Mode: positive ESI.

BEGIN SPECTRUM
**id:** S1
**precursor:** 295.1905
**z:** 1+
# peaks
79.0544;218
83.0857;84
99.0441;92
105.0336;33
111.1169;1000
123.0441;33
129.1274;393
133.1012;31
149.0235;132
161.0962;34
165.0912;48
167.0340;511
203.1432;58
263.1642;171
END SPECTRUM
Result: Ion C17H27O4+, likely [M+H]+ of C17H26O4; structure open. Retention 8.4 min.

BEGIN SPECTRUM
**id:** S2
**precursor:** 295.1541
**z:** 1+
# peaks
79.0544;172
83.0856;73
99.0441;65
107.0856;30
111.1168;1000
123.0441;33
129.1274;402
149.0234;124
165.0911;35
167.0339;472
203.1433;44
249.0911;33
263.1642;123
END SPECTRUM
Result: Ion C16H23O5+, likely [M+H]+ of C16H22O5; structure open. Class: Benzene and substituted derivatives. Retention 8.4 min.

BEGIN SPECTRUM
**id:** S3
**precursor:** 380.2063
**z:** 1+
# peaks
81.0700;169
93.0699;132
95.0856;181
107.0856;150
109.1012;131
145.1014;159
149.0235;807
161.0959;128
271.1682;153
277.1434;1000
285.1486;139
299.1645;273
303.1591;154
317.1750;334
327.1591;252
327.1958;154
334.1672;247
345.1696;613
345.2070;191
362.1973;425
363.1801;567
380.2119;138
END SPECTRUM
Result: Ion formula C20H30NO6+; adduct and structure open. Retention 8.4 min.

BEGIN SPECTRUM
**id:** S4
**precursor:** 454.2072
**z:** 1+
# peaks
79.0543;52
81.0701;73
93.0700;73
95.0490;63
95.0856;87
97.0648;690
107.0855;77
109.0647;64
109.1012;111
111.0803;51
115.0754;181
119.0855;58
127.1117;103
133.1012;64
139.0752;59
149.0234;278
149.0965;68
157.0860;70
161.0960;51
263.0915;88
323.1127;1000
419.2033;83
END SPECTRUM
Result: Ion C22H32NO9+, likely [M+NH4]+ of C22H28O9; structure open. Retention 8.5 min.

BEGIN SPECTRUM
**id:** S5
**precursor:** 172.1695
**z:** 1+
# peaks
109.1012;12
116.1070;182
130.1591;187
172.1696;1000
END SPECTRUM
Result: Ion C10H22NO+, likely [M+H]+ of C10H21NO; structure open. Retention 8.5 min.
Ranked candidates for C10H21NO [M+H]+: N,N-Dibutylacetamide, CCCCN(CCCC)C(C)=O, p=0.17 | none of these, p=0.83

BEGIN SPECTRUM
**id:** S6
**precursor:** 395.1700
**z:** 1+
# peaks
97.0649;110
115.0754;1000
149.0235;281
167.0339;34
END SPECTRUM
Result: Ion C20H27O8+, likely [M+H]+ of C20H26O8; structure open. Retention 8.5 min.
Ranked candidates for C20H26O8 [M+H]+: 6-[2-(5-carboxypentoxycarbonyl)benzoyl]oxyhexanoic acid, O=C(O)CCCCCOC(=O)c1ccccc1C(=O)OCCCCCC(=O)O, p=0.06 | CC1(C)OCC(COC(=O)c2ccccc2C(=O)OCC2COC(C)(C)O2)O1, p=0.06 | none of these, p=0.88

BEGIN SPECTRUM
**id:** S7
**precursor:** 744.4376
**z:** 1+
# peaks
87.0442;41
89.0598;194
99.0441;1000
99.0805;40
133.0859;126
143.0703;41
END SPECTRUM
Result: Ion C34H66NO16+, likely [M+NH4]+ of C34H62O16; structure open. Retention 8.5 min.

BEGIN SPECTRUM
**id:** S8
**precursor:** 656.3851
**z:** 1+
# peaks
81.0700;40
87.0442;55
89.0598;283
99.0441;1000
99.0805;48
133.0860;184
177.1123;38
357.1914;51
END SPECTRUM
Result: Ion C30H58NO14+, likely [M+NH4]+ of C30H54O14; structure open. Class: Carboxylic acids and derivatives. Retention 8.5 min.

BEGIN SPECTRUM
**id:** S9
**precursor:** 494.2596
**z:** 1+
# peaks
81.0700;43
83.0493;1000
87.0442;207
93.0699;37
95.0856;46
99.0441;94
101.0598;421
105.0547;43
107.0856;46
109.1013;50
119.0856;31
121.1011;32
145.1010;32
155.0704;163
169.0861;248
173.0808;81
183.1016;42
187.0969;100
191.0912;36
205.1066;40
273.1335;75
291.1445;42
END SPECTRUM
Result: Ion C22H40NO11+, likely [M+NH4]+ of C22H36O11; structure open. Retention 8.6 min.

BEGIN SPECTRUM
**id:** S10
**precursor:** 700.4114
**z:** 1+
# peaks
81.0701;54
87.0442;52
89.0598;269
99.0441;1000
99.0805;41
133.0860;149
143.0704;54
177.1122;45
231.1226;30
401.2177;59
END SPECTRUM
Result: Ion C32H62NO15+, likely [M+NH4]+ of C32H58O15; structure open. Class: Carboxylic acids and derivatives. Retention 8.6 min.

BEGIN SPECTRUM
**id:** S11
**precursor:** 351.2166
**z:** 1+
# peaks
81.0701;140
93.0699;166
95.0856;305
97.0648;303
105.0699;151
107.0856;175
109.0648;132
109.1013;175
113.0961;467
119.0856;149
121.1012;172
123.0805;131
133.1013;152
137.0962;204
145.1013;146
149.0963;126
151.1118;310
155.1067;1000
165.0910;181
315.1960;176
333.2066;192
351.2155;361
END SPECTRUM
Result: Ion formula C20H31O5+; adduct and structure open. Retention 8.6 min.

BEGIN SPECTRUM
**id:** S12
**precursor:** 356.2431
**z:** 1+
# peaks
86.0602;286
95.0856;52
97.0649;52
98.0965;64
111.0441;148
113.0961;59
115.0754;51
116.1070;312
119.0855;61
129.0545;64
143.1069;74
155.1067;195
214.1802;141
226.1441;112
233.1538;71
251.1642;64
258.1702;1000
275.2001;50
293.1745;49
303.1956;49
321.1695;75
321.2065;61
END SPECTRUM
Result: Ion formula C19H34NO5+; adduct and structure open. Retention 8.6 min.

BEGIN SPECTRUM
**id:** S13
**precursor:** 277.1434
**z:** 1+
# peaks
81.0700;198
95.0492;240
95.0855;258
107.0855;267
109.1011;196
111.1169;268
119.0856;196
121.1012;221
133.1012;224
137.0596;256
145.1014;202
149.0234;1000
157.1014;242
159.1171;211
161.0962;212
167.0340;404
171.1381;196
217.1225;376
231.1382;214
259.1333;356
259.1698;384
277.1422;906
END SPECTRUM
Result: Ion formula C16H21O4+; adduct and structure open. Retention 8.6 min.

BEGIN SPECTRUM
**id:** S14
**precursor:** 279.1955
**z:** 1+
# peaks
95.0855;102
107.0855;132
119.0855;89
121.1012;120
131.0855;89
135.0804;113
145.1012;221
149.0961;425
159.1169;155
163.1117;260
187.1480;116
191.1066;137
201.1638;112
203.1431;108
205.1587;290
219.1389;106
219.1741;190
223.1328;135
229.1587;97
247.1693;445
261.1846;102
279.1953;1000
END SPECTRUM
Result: Ion formula C17H27O3+; adduct and structure open. Retention 8.6 min.

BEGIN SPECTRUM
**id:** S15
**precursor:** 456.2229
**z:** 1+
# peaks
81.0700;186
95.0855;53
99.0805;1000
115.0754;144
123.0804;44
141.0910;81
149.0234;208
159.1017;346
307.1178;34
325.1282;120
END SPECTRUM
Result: Ion C22H34NO9+, likely [M+NH4]+ of C22H30O9; structure open. Retention 8.6 min.

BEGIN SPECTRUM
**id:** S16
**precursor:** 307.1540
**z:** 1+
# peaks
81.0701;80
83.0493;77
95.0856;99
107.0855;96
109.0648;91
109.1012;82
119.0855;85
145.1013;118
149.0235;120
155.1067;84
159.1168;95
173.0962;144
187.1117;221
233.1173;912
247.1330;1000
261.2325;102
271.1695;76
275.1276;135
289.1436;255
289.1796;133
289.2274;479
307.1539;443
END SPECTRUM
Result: Ion formula C17H23O5+; adduct and structure open. Retention 8.7 min.

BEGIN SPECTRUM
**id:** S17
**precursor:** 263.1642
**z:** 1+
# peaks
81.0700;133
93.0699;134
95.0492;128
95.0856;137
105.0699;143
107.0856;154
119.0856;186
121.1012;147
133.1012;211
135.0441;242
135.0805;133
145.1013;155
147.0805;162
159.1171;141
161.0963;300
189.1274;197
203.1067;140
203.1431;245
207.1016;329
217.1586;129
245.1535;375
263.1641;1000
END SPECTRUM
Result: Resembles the [M+H-H2O]+ spectrum of artemisinin (CC1CCC2C(C)C(=O)OC3OC4(C)CCC1C32OO4, m/z 265.1434); the precursor differs by +CH2 -O. Ion formula C16H23O3+. Treat the relationship as a lead only. Retention 8.7 min.

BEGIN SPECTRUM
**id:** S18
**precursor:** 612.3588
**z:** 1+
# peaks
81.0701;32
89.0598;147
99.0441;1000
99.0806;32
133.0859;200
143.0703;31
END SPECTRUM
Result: Ion C28H54NO13+, likely [M+NH4]+ of C28H50O13; structure open. Class: Carboxylic acids and derivatives. Retention 8.7 min.

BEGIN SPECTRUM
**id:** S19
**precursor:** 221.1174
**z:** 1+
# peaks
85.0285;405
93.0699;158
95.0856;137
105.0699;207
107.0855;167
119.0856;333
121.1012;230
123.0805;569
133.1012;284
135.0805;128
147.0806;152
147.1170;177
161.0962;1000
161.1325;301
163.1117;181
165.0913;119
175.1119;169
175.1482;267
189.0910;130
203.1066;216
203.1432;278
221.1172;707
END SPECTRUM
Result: Ion formula C13H17O3+; adduct and structure open. Retention 8.7 min.

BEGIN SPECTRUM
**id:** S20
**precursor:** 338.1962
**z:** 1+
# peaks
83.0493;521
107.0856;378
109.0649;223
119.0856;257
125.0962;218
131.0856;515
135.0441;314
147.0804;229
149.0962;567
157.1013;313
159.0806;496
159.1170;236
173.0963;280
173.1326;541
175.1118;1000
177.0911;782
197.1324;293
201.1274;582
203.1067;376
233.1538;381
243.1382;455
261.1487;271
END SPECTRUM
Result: Ion formula C18H28NO5+; adduct and structure open. Retention 8.7 min.

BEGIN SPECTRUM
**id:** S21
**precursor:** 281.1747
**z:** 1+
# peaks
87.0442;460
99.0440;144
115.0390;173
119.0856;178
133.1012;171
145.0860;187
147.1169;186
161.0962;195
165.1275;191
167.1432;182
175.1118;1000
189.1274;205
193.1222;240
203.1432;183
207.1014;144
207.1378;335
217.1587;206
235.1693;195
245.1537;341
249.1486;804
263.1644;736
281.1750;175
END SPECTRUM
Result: Ion formula C16H25O4+; adduct and structure open. Retention 8.7 min.

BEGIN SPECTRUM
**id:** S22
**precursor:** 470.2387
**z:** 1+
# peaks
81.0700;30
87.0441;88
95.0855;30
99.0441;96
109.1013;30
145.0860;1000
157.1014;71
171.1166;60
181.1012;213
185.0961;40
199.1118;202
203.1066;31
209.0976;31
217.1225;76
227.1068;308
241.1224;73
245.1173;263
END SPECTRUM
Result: Ion C23H36NO9+, likely [M+NH4]+ of C23H32O9; structure open. Retention 8.7 min.

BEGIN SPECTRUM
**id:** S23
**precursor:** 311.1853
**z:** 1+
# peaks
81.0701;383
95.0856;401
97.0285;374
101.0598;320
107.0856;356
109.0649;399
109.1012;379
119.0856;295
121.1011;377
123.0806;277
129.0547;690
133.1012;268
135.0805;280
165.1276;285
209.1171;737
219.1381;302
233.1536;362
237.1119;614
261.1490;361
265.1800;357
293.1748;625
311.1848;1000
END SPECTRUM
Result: Ion formula C17H27O5+; adduct and structure open. Retention 8.7 min.

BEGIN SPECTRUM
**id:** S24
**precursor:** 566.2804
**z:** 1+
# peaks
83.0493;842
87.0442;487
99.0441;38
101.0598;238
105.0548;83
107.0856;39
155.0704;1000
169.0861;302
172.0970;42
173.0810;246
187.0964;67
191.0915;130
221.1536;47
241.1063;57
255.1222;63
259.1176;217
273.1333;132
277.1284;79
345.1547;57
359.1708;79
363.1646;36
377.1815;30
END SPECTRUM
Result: Ion C25H44NO13+, likely [M+NH4]+ of C25H40O13; structure open. Retention 8.8 min.

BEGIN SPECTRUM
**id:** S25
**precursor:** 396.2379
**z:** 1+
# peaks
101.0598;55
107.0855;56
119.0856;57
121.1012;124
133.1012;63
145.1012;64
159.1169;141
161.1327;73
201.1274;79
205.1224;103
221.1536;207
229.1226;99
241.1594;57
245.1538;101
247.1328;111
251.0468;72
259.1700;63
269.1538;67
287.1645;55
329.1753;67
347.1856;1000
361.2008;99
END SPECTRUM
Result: Ion C21H34NO6+, likely [M+NH4]+ of C21H30O6; structure open. Retention 8.8 min.

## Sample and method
Source given for the study: environmental samples
Mass spectrometer: Q Exactive
Preparation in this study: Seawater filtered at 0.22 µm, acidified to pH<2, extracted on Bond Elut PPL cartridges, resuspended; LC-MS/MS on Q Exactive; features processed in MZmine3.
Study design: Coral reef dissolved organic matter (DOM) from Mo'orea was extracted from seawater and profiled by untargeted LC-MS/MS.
Setting: coral reef, Mo'orea
Material: seawater DOM (PPL extract)
Method: Q Exactive LC-MS/MS, PPL extract
Study: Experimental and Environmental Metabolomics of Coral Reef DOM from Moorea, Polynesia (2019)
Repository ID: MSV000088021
